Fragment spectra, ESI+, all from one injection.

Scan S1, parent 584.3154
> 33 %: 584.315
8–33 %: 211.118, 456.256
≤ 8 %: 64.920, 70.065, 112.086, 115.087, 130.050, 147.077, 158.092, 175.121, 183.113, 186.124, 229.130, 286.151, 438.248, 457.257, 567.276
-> C24H42N9O8+; most likely C24H41N9O8 as [M+H]+. No structure assigned. Likely class: Polypeptides. Elutes at 243 s.
Ranked candidates for C24H41N9O8 [M+H]+: 15% CC(NC(=O)C(NC(=O)C1CCC(=O)N1)C(C)C)C(=O)NC(CCCNC(=N)N)C(=O)NC(CCC(N)=O)C(=O)O (in silico); 85% none of these
Annotated peaks: 70.065 = C4H8N+; 112.086 = C5H10N3+; 115.087 = C5H11N2O+; 130.050 = C5H8NO3+; 147.077 = C5H11N2O3+; 158.092 = C6H12N3O2+; 183.113 = C9H15N2O2+; 186.124 = C8H16N3O2+; 211.118 = C8H19O6+; 229.130 = C9H17N4O3+; 456.256 = C19H34N7O6+; 584.315 = C24H42N9O8+ precursor

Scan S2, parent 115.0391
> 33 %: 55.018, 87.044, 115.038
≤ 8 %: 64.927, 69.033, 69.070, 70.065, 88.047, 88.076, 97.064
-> Ion formula C5H7O3+; adduct and structure open. Elutes at 231 s.
Ranked candidates for C5H8O4 [M+H-H2O]+: 18% Glutaric acid, O=C(O)CCCC(=O)O; 5% 4-Methoxy-4-oxobutanoic acid, COC(=O)CCC(=O)O; 77% none of these
Annotated peaks: 55.018 = C3H3O+ (C2H4O2 lost); 87.044 = C4H7O2+ (CO lost); 115.038 = C5H7O3+ precursor

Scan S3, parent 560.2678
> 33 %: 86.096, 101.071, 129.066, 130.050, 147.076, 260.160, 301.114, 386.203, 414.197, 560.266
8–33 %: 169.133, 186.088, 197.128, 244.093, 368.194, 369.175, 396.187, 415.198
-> C22H38N7O10+; most likely C22H37N7O10 as [M+H]+. No structure assigned. Elutes at 255 s.
Annotated peaks: 86.096 = C5H12N+; 101.071 = C4H9N2O+; 129.066 = C5H9N2O2+; 130.050 = C5H8NO3+; 147.076 = C5H11N2O3+; 169.133 = C9H17N2O+; 186.088 = C7H12N3O3+; 197.128 = C10H17N2O2+; 260.160 = C11H22N3O4+; 301.114 = C11H17N4O6+; 369.175 = C15H29O10+; 386.203 = C16H28N5O6+; 414.197 = C17H28N5O7+; 560.266 = C22H38N7O10+ precursor

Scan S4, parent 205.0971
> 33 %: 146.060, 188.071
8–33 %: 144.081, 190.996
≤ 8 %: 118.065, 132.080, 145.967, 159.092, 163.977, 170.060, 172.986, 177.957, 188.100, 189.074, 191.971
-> Level 2: Tryptophan | C11H12N2O2 | [M+H]+ | OC(=O)C(N)Cc1c[nH]c2ccccc12 Ambiguous: O=C(O)CNCc1c[nH]c2ccccc12 fits too. Compound class: Organoheterocyclic compounds / Indoles and derivatives. Elutes at 266 s.
Annotated peaks: 118.065 = C8H8N+ (C3H5NO2 lost); 132.080 = C9H10N+ (C2H3NO2 lost); 144.081 = C10H10N+ (CH3NO2 lost); 146.060 = C9H8NO+ (C2H5NO lost); 159.092 = C10H11N2+ (CH2O2 lost); 170.060 = C11H8NO+ (H2O + NH3 lost); 188.071 = C11H10NO2+ (NH3 lost)

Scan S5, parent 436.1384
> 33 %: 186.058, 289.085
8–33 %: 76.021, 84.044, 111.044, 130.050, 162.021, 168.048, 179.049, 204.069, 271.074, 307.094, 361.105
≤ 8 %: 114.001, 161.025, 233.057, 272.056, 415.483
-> C16H26N3O9S+; most likely C16H25N3O9S as [M+H]+. No structure assigned. Likely class: Carboxylic acids and derivatives. Elutes at 250 s.
Annotated peaks: 76.021 = C2H6NS+; 84.044 = C4H6NO+; 111.044 = C6H7O2+; 114.001 = C4H4NOS+; 130.050 = C5H8NO3+; 162.021 = C5H8NO3S+; 168.048 = C8H10NOS+; 186.058 = C8H12NO2S+; 204.069 = C8H14NO3S+; 271.074 = C11H15N2O4S+; 289.085 = C11H17N2O5S+

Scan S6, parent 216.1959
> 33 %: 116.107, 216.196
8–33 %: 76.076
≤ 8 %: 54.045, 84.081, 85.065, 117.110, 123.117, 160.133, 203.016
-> Level 3: related to the [M+H]+ ion of 4-Hydroxy-1-(2-hydroxyethyl)-2,2,6,6-tetramethylpiperidine, CC1(C)CC(O)CC(C)(C)N1CCO, with +CH2 (+14.0157 Da). Ion C12H26NO2+, neutral C12H25NO2. The scaffold is a hypothesis. Elutes at 205 s.
Annotated peaks: 76.076 = C3H10NO+; 84.081 = C5H10N+; 85.065 = C5H9O+; 116.107 = C6H14NO+; 123.117 = C9H15+ (C3H11NO2 lost); 216.196 = C12H26NO2+ precursor

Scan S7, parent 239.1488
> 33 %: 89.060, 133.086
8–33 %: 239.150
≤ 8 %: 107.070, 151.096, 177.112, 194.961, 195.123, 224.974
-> Ion formula C10H23O6+; adduct and structure open. Likely class: Organooxygen compounds. Elutes at 308 s.
Annotated peaks: 89.060 = C4H9O2+; 133.086 = C6H13O3+; 151.096 = C6H15O4+ (C4H8O2 lost); 177.112 = C8H17O4+ (C2H6O2 lost); 239.150 = C10H23O6+ precursor

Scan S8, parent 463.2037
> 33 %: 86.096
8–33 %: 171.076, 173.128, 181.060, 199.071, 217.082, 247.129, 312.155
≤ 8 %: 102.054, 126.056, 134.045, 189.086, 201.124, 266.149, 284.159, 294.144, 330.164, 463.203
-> C18H31N4O10+; most likely C18H30N4O10 as [M+H]+. No structure assigned. Likely class: Polypeptides. Elutes at 252 s.
Ranked candidates for C18H30N4O10 [M+H]+: 13% CC(C)CC(NC(=O)C(CO)NC(=O)C(N)CCC(=O)O)C(=O)NC(CC(=O)O)C(=O)O (in silico); 87% none of these
Annotated peaks: 86.096 = C5H12N+; 102.054 = C4H8NO2+; 126.056 = C6H8NO2+; 134.045 = C4H8NO4+; 171.076 = C7H11N2O3+; 173.128 = C8H17N2O2+; 181.060 = C8H9N2O3+; 189.086 = C7H13N2O4+; 199.071 = C8H11N2O4+; 201.124 = C9H17N2O3+; 217.082 = C8H13N2O5+; 247.129 = C10H19N2O5+; 266.149 = C13H20N3O3+; 294.144 = C14H20N3O4+; 312.155 = C14H22N3O5+; 463.203 = C18H31N4O10+ precursor

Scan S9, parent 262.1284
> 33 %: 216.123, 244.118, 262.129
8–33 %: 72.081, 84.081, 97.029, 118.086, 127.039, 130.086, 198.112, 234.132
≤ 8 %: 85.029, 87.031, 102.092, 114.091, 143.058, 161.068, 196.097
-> Ion formula C11H20NO6+; adduct and structure open. Likely class: Carboxylic acids and derivatives. Elutes at 66 s.
Annotated peaks: 72.081 = C4H10N+; 84.081 = C5H10N+; 85.029 = C4H5O2+; 97.029 = C5H5O2+; 102.092 = C5H12NO+; 114.091 = C6H12NO+; 118.086 = C5H12NO2+; 127.039 = C6H7O3+; 130.086 = C6H12NO2+; 196.097 = C10H14NO3+ (CH6O3 lost); 198.112 = C10H16NO3+ (CH2O2 + H2O lost); 216.123 = C10H18NO4+ (CH2O2 lost); 244.118 = C11H18NO5+ (H2O lost); 262.129 = C11H20NO6+ precursor

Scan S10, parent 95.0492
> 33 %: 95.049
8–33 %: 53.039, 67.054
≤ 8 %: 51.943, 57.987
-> Ion formula C6H7O+; adduct and structure open. Elutes at 202 s.
Annotated peaks: 53.039 = C4H5+ (C2H2O lost); 67.054 = C5H7+ (CO lost); 95.049 = C6H7O+ precursor

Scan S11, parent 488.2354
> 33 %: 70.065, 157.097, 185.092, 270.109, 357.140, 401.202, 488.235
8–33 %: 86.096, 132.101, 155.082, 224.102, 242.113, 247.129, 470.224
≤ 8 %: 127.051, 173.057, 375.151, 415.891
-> C20H34N5O9+; most likely C20H33N5O9 as [M+H]+. No structure assigned. Likely class: Polypeptides. Elutes at 331 s.
Annotated peaks: 70.065 = C4H8N+; 86.096 = C5H12N+; 127.051 = C5H7N2O2+; 132.101 = C6H14NO2+; 155.082 = C7H11N2O2+; 157.097 = C7H13N2O2+; 185.092 = C8H13N2O3+; 224.102 = C10H14N3O3+; 242.113 = C10H16N3O4+; 247.129 = C10H19N2O5+; 270.109 = C11H16N3O5+; 357.140 = C14H21N4O7+; 375.151 = C14H23N4O8+; 401.202 = C17H29N4O7+ (C3H5NO2 lost); 470.224 = C20H32N5O8+ (H2O lost); 488.235 = C20H34N5O9+ precursor

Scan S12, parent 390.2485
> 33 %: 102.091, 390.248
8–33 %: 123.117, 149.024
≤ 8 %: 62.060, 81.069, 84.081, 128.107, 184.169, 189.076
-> Tentative composition C19H36NO7+. Elutes at 319 s.
Annotated peaks: 102.091 = C5H12NO+; 123.117 = C9H15+; 128.107 = C7H14NO+; 149.024 = C8H5O3+; 390.248 = C19H36NO7+ precursor

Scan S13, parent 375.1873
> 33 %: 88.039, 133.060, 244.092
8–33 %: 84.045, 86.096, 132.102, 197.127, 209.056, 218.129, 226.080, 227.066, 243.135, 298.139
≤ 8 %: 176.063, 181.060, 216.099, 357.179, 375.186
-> C15H27N4O7+; most likely C15H26N4O7 as [M+H]+. No structure assigned. Elutes at 268 s.
Ranked candidates for C15H26N4O7 [M+H]+: 9% Asp-Gln-Leu, CC(C)CC(NC(=O)C(CCC(N)=O)NC(=O)C(N)CC(=O)O)C(=O)O; 4% Asp-Gln-Ile, CCC(C)C(NC(=O)C(CCC(N)=O)NC(=O)C(N)CC(=O)O)C(=O)O; 87% none of these
Annotated peaks: 84.045 = C4H6NO+; 86.096 = C5H12N+; 88.039 = C3H6NO2+; 132.102 = C6H14NO2+; 133.060 = C4H9N2O3+; 181.060 = C8H9N2O3+; 216.099 = C8H14N3O4+; 218.129 = C12H16N3O+; 227.066 = C9H11N2O5+; 244.092 = C9H14N3O5+; 298.139 = C13H20N3O5+ (C2H7NO2 lost); 375.186 = C15H27N4O7+ precursor

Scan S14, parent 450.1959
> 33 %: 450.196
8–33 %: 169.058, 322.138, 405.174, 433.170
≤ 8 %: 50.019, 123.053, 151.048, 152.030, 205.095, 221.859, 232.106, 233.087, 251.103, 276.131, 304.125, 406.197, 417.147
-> C18H29N5NaO7+; most likely C18H29N5O7 as [M+Na]+. No structure assigned. Likely class: Polypeptides. Another ion of the same compound would help confirm this. Elutes at 265 s.
Annotated peaks: 123.053 = C4H8N2NaO+; 151.048 = C5H8N2NaO2+; 169.058 = C5H10N2NaO3+; 205.095 = C9H14N2NaO2+; 232.106 = C10H15N3NaO2+; 233.087 = C7H13N4O5+; 251.103 = C12H15N2O4+; 276.131 = C9H18N5O5+; 304.125 = C10H18N5O6+; 322.138 = C13H21N3NaO5+; 405.174 = C17H26N4NaO6+ (CH3NO lost); 433.170 = C18H26N4NaO7+ (NH3 lost); 450.196 = C18H29N5NaO7+ precursor

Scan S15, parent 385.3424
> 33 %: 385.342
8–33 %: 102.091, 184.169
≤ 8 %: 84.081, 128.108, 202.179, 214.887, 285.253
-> C22H45N2O3+; most likely C22H44N2O3 as [M+H]+. No structure assigned. Elutes at 191 s.
Annotated peaks: 84.081 = C5H10N+; 102.091 = C5H12NO+; 128.108 = C7H14NO+; 184.169 = C11H22NO+; 202.179 = C11H24NO2+; 285.253 = C16H33N2O2+; 385.342 = C22H45N2O3+ precursor

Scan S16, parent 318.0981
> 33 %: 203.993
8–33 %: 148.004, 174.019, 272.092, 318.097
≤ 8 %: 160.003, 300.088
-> C11H21NNaO6S+; most likely C11H21NO6S as [M+Na]+. No structure assigned. Likely class: Fatty Acyls. Elutes at 345 s.
Annotated peaks: 203.993 = C4H7NNaO5S+; 272.092 = C10H19NNaO4S+ (CH2O2 lost); 300.088 = C11H19NNaO5S+ (H2O lost); 318.097 = C11H21NNaO6S+ precursor

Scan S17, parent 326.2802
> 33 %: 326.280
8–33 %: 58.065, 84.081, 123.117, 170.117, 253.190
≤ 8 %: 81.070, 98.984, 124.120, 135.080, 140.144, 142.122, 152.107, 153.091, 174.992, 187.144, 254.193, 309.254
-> C18H36N3O2+; most likely C18H35N3O2 as [M+H]+. No structure assigned. Likely class: Fatty Acyls. Elutes at 372 s.
Ranked candidates for C18H35N3O2 [M+H]+: 19% CC1(C)CC(NC(=O)CCCCCCCC(N)=O)CC(C)(C)N1 (in silico); 81% none of these
Annotated peaks: 58.065 = C3H8N+; 81.070 = C6H9+; 84.081 = C5H10N+; 123.117 = C9H15+; 140.144 = C9H18N+; 170.117 = C9H16NO2+; 187.144 = C9H19N2O2+; 253.190 = C14H25N2O2+ (C4H11N lost); 309.254 = C18H33N2O2+ (NH3 lost); 326.280 = C18H36N3O2+ precursor

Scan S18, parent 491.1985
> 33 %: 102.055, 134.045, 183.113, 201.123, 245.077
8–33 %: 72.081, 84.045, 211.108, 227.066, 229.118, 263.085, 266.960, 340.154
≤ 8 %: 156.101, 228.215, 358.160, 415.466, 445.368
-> C19H31N4O11+; most likely C19H30N4O11 as [M+H]+. No structure assigned. Likely class: Polypeptides. Elutes at 171 s.
Ranked candidates for C19H30N4O11 [M+H]+: 18% CC(C)C(NC(=O)C(N)CCC(=O)O)C(=O)NC(CCC(=O)O)C(=O)NC(CC(=O)O)C(=O)O (in silico); 82% none of these
Annotated peaks: 72.081 = C4H10N+; 84.045 = C4H6NO+; 102.055 = C4H8NO2+; 134.045 = C4H8NO4+; 156.101 = C8H14NO2+; 183.113 = C9H15N2O2+; 201.123 = C9H17N2O3+; 211.108 = C10H15N2O3+; 227.066 = C9H11N2O5+; 229.118 = C10H17N2O4+; 245.077 = C9H13N2O6+; 266.960 = C4HN3O11+•; 358.160 = C15H24N3O7+

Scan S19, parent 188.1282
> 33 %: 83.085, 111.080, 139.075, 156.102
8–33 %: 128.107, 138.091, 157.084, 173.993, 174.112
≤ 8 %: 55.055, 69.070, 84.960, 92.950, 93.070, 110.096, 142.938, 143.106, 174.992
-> C9H18NO3+; most likely C9H17NO3 as [M+H]+. No structure assigned. Elutes at 340 s.
Ranked candidates for C9H17NO3 [M+H]+: 27% methyl 8-amino-8-oxooctanoate, COC(=O)CCCCCCC(N)=O; 73% none of these
Annotated peaks: 55.055 = C4H7+; 69.070 = C5H9+; 83.085 = C6H11+; 93.070 = C7H9+ (C2H9NO3 lost); 111.080 = C7H11O+ (C2H7NO2 lost); 128.107 = C7H14NO+ (C2H4O2 lost); 138.091 = C8H12NO+ (CH6O2 lost); 139.075 = C8H11O2+ (CH7NO lost); 143.106 = C8H15O2+ (CH3NO lost); 156.102 = C8H14NO2+ (CH4O lost); 174.112 = C8H16NO3+ (CH2 lost)

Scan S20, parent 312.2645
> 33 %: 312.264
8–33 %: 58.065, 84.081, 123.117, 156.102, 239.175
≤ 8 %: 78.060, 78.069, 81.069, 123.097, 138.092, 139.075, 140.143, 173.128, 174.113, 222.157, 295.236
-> C17H34N3O2+; most likely C17H33N3O2 as [M+H]+. No structure assigned. Likely class: Fatty Acyls. Elutes at 319 s.
Ranked candidates for C17H33N3O2 [M+H]+: 19% CC1(C)CC(NC(=O)CCCCCCC(N)=O)CC(C)(C)N1 (in silico); 81% none of these
Annotated peaks: 58.065 = C3H8N+; 81.069 = C6H9+; 84.081 = C5H10N+; 123.117 = C9H15+; 138.092 = C8H12NO+; 139.075 = C8H11O2+; 140.143 = C9H18N+; 156.102 = C8H14NO2+; 173.128 = C8H17N2O2+; 239.175 = C13H23N2O2+ (C4H11N lost); 312.264 = C17H34N3O2+ precursor

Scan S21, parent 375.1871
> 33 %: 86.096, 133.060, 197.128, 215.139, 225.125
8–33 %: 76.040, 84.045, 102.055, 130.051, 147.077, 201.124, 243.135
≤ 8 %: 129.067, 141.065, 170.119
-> C15H27N4O7+; most likely C15H26N4O7 as [M+H]+. No structure assigned. Likely class: Polypeptides. Elutes at 220 s.
Ranked candidates for C15H26N4O7 [M+H]+: 10% Glu-Leu-Asn, CC(C)CC(NC(=O)C(N)CCC(=O)O)C(=O)NC(CC(N)=O)C(=O)O; 6% Glu-Ile-Asn, CCC(C)C(NC(=O)C(N)CCC(=O)O)C(=O)NC(CC(N)=O)C(=O)O; 84% none of these
Annotated peaks: 76.040 = C2H6NO2+; 84.045 = C4H6NO+; 86.096 = C5H12N+; 102.055 = C4H8NO2+; 130.051 = C5H8NO3+; 133.060 = C4H9N2O3+; 147.077 = C5H11N2O3+; 197.128 = C10H17N2O2+; 201.124 = C9H17N2O3+; 215.139 = C10H19N2O3+; 225.125 = C14H15N3+•

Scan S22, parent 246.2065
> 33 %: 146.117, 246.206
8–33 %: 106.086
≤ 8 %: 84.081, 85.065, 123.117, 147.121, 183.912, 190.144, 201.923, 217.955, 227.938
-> C13H28NO3+; most likely C13H27NO3 as [M+H]+. No structure assigned. Elutes at 195 s.
Ranked candidates for C13H27NO3 [M+H]+: 18% CC(C)(O)CON1C(C)(C)CC(O)CC1(C)C; 11% CC1(C)CC(O)CC(C)(C)N1CCOCCO (in silico); 5% CC1(C)CC(O)CC(C)(C)N1C(C)(O)CCO; 66% none of these
Annotated peaks: 85.065 = C5H9O+; 106.086 = C4H12NO2+; 123.117 = C9H15+; 146.117 = C7H16NO2+; 246.206 = C13H28NO3+ precursor

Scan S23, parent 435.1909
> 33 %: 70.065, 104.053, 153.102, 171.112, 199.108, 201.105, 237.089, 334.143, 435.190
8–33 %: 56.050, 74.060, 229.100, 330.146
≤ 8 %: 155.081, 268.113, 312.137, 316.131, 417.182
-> C17H31N4O7S+; most likely C17H30N4O7S as [M+H]+. No structure assigned. Likely class: Polypeptides. Elutes at 225 s.
Ranked candidates for C17H30N4O7S [M+H]+: 22% CSCCC(NC(=O)C1CCCN1C(=O)C(N)C(C)O)C(=O)NC(CO)C(=O)O (in silico); 78% none of these
Annotated peaks: 56.050 = C3H6N+; 70.065 = C4H8N+; 74.060 = C3H8NO+; 104.053 = C4H10NS+; 153.102 = C8H13N2O+; 155.081 = C7H11N2O2+; 171.112 = C8H15N2O2+; 199.108 = C9H15N2O3+; 201.105 = C9H17N2OS+; 229.100 = C10H17N2O2S+; 312.137 = C14H22N3O3S+; 334.143 = C13H24N3O5S+; 435.190 = C17H31N4O7S+ precursor

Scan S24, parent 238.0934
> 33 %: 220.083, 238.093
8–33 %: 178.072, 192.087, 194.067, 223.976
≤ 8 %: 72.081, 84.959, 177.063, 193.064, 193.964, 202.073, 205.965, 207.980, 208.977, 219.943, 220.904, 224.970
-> C9H12N5O3+; most likely C9H11N5O3 as [M+H]+. No structure assigned. Likely class: Pteridines and derivatives. Elutes at 125 s.
Ranked candidates for C9H11N5O3 [M+H]+: 21% 7-[(1R,2S)-1,2-dihydroxypropyl]-2-imino-4aH-pteridin-4-one, CC(O)C(O)C1=NC2=NC(=N)NC(=O)C2N=C1; 21% Biopterin, CC(O)C(O)c1cnc2[nH]c(=N)nc(O)c2n1; 58% none of these
Annotated peaks: 178.072 = C7H8N5O+ (C2H4O2 lost); 192.087 = C8H10N5O+ (CH2O2 lost); 194.067 = C7H8N5O2+ (C2H4O lost); 202.073 = C9H8N5O+ (2 H2O lost); 220.083 = C9H10N5O2+ (H2O lost); 238.093 = C9H12N5O3+ precursor

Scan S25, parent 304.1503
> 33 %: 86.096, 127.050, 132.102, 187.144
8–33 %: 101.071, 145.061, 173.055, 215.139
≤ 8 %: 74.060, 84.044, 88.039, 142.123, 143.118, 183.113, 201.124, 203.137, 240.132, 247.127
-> C12H22N3O6+; most likely C12H21N3O6 as [M+H]+. No structure assigned. Elutes at 242 s.
Ranked candidates for C12H21N3O6 [M+H]+: 7% Gly-Asp-Leu, CC(C)CC(NC(=O)C(CC(=O)O)NC(=O)CN)C(=O)O; 5% Gly-Asp-Ile, CCC(C)C(NC(=O)C(CC(=O)O)NC(=O)CN)C(=O)O; 88% none of these
Annotated peaks: 74.060 = C3H8NO+; 86.096 = C5H12N+; 88.039 = C3H6NO2+; 101.071 = C4H9N2O+; 127.050 = C5H7N2O2+; 132.102 = C6H14NO2+; 143.118 = C7H15N2O+; 145.061 = C5H9N2O3+; 173.055 = C6H9N2O4+; 187.144 = C9H19N2O2+; 215.139 = C10H19N2O3+ (C2H3NO3 lost)

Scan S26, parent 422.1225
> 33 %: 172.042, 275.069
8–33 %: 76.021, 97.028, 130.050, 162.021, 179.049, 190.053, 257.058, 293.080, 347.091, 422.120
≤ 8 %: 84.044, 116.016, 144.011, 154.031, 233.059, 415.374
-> C15H24N3O9S+; most likely C15H23N3O9S as [M+H]+. No structure assigned. Likely class: Carboxylic acids and derivatives. Elutes at 182 s.
Annotated peaks: 76.021 = C2H6NS+; 84.044 = C4H6NO+; 97.028 = C5H5O2+; 116.016 = C4H6NOS+; 130.050 = C5H8NO3+; 144.011 = C5H6NO2S+; 154.031 = C7H8NOS+; 172.042 = C7H10NO2S+; 190.053 = C7H12NO3S+; 233.059 = C8H13N2O4S+; 257.058 = C10H13N2O4S+; 275.069 = C10H15N2O5S+; 293.080 = C10H17N2O6S+; 347.091 = C13H19N2O7S+ (C2H5NO2 lost); 422.120 = C15H24N3O9S+ precursor

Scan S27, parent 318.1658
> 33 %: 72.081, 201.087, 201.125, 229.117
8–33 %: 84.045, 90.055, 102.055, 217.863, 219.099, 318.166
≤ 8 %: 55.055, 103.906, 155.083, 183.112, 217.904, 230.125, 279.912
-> C13H24N3O6+; most likely C13H23N3O6 as [M+H]+. No structure assigned. Likely class: Polypeptides. Elutes at 189 s.
Ranked candidates for C13H23N3O6 [M+H]+: 45% Val-Glu-Ala, CC(NC(=O)C(CCC(=O)O)NC(=O)C(N)C(C)C)C(=O)O; 7% Val-Ala-Glu, CC(NC(=O)C(N)C(C)C)C(=O)NC(CCC(=O)O)C(=O)O; 48% none of these
Annotated peaks: 55.055 = C4H7+; 72.081 = C4H10N+; 84.045 = C4H6NO+; 90.055 = C3H8NO2+; 102.055 = C4H8NO2+; 201.087 = C8H13N2O4+; 229.117 = C10H17N2O4+ (C3H7NO2 lost); 318.166 = C13H24N3O6+ precursor

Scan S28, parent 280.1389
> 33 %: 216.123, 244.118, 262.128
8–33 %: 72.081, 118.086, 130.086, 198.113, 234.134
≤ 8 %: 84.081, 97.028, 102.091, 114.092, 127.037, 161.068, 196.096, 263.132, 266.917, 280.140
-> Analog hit: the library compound | CC(C)CC(NC(C=O)C(O)C(O)C(O)CO)C(=O)O | [M+H]+ | delta -14.0157 | -CH2. So [M+H]+ of C11H21NO7. The scaffold is a hypothesis. Elutes at 66 s.
Annotated peaks: 72.081 = C4H10N+; 97.028 = C5H5O2+; 114.092 = C6H12NO+; 118.086 = C5H12NO2+; 216.123 = C10H18NO4+ (CH2O2 + H2O lost); 234.134 = C10H20NO5+ (CH2O2 lost); 244.118 = C11H18NO5+ (2 H2O lost); 262.128 = C11H20NO6+ (H2O lost); 280.140 = C11H22NO7+ precursor

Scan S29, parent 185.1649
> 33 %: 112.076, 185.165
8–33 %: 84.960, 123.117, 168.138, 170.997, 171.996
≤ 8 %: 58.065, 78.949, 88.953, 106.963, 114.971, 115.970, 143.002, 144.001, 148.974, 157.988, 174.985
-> Ion formula C10H21N2O+; adduct and structure open. Elutes at 106 s.
Annotated peaks: 58.065 = C3H8N+; 112.076 = C6H10NO+ (C4H11N lost); 123.117 = C9H15+ (CH6N2O lost); 168.138 = C10H18NO+ (NH3 lost); 185.165 = C10H21N2O+ precursor

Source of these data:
Organism or sample type: Mus musculus
Instrument: Q Exactive HF
Run details: material: pancreatic islets
Study: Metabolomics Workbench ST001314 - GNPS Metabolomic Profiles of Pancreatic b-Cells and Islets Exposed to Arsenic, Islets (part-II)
